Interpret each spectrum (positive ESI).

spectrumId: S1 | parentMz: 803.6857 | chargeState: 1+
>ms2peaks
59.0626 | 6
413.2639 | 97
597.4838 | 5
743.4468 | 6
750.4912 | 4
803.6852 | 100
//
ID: Composition C49H91N2O6+; not identified further. This ion alone may not settle the call. Elutes at 561 s.
Assigned peaks: m/z 413.2639 C21H37N2O6+; m/z 597.4838 C34H65N2O6+; m/z 803.6852 precursor

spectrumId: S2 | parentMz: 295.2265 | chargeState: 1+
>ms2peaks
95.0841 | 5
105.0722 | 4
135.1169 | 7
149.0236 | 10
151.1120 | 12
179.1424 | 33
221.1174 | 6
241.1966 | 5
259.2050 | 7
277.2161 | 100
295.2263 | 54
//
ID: C18H31O3+; most likely C18H30O3 as [M+H]+. No structure assigned. Elutes at 568 s.
Assigned peaks: m/z 135.1169 C10H15+; m/z 151.1120 C10H15O+; m/z 179.1424 C12H19O+; m/z 259.2050 C18H27O+ (2 H2O lost); m/z 277.2161 C18H29O2+ (H2O lost); m/z 295.2263 precursor

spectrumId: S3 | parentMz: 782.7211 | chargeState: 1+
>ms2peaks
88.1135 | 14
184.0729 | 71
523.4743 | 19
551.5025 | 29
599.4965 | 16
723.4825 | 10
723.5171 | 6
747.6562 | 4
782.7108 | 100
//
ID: Formula only (level 4): ion C48H96NO6+; adduct uncertain. Elutes at 569 s.
Assigned peaks: m/z 184.0729 C9H12O4+•; m/z 523.4743 C33H63O4+; m/z 551.5025 C35H67O4+

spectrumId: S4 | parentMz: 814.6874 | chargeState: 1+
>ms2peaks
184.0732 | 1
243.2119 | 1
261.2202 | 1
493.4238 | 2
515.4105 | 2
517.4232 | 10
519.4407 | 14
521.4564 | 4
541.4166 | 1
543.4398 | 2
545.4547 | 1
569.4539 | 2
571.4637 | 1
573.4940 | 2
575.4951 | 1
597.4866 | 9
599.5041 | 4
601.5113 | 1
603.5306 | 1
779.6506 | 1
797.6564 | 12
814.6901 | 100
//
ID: Composition C51H92NO6+; not identified further. Elutes at 570 s.
Assigned peaks: m/z 243.2119 C18H27+; m/z 261.2202 C18H29O+; m/z 493.4238 C31H57O4+; m/z 515.4105 C33H55O4+; m/z 517.4232 C33H57O4+; m/z 519.4407 C33H59O4+; m/z 521.4564 C33H61O4+; m/z 543.4398 C35H59O4+; m/z 545.4547 C35H61O4+; m/z 569.4539 C37H61O4+; m/z 597.4866 C39H65O4+; m/z 599.5041 C39H67O4+; m/z 603.5306 C39H71O4+; m/z 779.6506 C51H87O5+ (H2O + NH3 lost); m/z 814.6901 precursor

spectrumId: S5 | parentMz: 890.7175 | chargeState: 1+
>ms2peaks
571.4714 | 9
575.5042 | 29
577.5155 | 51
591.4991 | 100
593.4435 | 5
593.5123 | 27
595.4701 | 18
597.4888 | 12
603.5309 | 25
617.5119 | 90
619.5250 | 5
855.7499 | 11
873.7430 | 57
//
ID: Tentative composition C57H96NO6+. Elutes at 570 s.
Assigned peaks: m/z 571.4714 C37H63O4+; m/z 575.5042 C37H67O4+; m/z 577.5155 C37H69O4+; m/z 591.4991 C37H67O5+; m/z 593.5123 C37H69O5+; m/z 595.4701 C39H63O4+; m/z 597.4888 C39H65O4+; m/z 603.5309 C39H71O4+; m/z 617.5119 C39H69O5+

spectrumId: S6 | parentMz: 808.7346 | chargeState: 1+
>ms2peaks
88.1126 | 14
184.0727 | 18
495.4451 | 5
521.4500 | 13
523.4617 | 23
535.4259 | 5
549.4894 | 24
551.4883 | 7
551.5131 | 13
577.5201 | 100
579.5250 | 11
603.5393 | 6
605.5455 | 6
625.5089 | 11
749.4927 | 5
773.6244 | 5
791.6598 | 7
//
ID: Composition C50H98NO6+; not identified further. Class: Glycerolipids. Elutes at 572 s.
Assigned peaks: m/z 184.0727 C9H12O4+•; m/z 549.4894 C35H65O4+; m/z 577.5201 C37H69O4+

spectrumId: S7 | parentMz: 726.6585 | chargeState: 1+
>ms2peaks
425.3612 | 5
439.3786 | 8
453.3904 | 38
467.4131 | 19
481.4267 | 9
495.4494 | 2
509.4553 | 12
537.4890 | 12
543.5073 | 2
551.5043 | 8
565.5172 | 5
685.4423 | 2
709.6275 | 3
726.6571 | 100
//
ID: triacylglycerol; TG 41:0; C44H84O6; [M+NH4]+. Elutes at 579 s.
Assigned peaks: m/z 425.3612 C26H49O4+; m/z 439.3786 C27H51O4+; m/z 481.4267 C30H57O4+; m/z 509.4553 C32H61O4+; m/z 537.4890 C34H65O4+; m/z 551.5043 C35H67O4+; m/z 565.5172 C36H69O4+; m/z 726.6571 precursor

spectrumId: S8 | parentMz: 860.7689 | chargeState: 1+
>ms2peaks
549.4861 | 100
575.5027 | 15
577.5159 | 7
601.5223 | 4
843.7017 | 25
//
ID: C54H102NO6+; most likely C54H98O6 as [M+NH4]+. No structure assigned. Elutes at 579 s.
Assigned peaks: m/z 549.4861 C35H65O4+; m/z 575.5027 C37H67O4+; m/z 577.5159 C37H69O4+; m/z 601.5223 C39H69O4+

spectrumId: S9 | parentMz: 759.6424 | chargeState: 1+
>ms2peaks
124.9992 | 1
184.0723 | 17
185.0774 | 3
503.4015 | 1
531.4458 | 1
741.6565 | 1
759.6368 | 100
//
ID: Lipid SM 38:1;O2 (C43H87N2O6P, [M+H]+); chains and positions are not fixed. Elutes at 594 s.
Assigned peaks: m/z 124.9992 C2H6O4P+; m/z 184.0723 C5H15NO4P+; m/z 759.6368 precursor

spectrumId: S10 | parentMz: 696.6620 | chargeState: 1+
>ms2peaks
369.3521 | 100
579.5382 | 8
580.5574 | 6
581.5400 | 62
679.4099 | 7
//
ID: Fragments are those of a cholesteryl ester. Mass fits CE 20:1, C47H82O2, as [M+NH4]+. Double-bond position and branching are not determined. Elutes at 675 s.
Assigned peaks: m/z 369.3521 C27H45+

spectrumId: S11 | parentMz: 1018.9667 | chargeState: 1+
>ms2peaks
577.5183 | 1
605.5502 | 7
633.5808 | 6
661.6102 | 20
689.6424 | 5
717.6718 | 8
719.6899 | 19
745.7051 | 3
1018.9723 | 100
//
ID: Tentative composition C65H128NO6+. Elutes at 728 s.
Assigned peaks: m/z 577.5183 C37H69O4+; m/z 605.5502 C39H73O4+; m/z 633.5808 C41H77O4+; m/z 661.6102 C43H81O4+; m/z 689.6424 C45H85O4+; m/z 717.6718 C47H89O4+; m/z 719.6899 C47H91O4+; m/z 745.7051 C49H93O4+; m/z 1018.9723 precursor

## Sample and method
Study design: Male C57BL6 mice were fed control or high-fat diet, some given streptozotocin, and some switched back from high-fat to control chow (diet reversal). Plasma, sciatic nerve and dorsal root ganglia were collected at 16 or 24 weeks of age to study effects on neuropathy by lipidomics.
Run type: pooled QC
Data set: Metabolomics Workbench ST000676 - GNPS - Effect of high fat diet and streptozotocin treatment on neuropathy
